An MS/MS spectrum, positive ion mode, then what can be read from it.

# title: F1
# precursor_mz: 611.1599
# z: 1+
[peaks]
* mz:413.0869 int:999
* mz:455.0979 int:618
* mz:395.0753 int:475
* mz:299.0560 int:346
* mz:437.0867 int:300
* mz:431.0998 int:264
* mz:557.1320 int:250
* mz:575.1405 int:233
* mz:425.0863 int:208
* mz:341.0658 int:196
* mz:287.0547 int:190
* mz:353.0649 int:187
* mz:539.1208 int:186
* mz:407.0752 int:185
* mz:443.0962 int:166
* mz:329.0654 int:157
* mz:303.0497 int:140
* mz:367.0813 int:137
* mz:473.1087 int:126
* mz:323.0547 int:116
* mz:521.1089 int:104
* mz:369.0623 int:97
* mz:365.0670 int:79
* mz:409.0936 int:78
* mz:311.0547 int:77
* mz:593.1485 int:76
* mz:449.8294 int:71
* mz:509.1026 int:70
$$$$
Composition C27H31O16+; not identified further. (p = 0.99). It comes off at 4.0 min.
Annotated peaks: m/z 593.1485 C27H29O15+ (H2O lost); m/z 575.1405 C27H27O14+ (2 H2O lost); m/z 557.1320 C27H25O13+ (3 H2O lost); m/z 539.1208 C27H23O12+ (H8O4 lost); m/z 521.1089 C27H21O11+ (H10O5 lost); m/z 473.1087 C23H21O11+; m/z 443.0962 C22H19O10+; m/z 431.0998 C21H19O10+; m/z 413.0869 C21H17O9+; m/z 369.0623 C19H13O8+; m/z 367.0813 C20H15O7+; m/z 353.0649 C19H13O7+; m/z 341.0658 C18H13O7+; m/z 329.0654 C17H13O7+; m/z 323.0547 C18H11O6+; m/z 311.0547 C17H11O6+; m/z 303.0497 C15H11O7+; m/z 299.0560 C16H11O6+; m/z 287.0547 C15H11O6+

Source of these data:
Sample origin: Cymbopogon citratus
Instrument: Orbitrap Fusion
Material: flower
Setting: botanical garden, adult live plants
Study: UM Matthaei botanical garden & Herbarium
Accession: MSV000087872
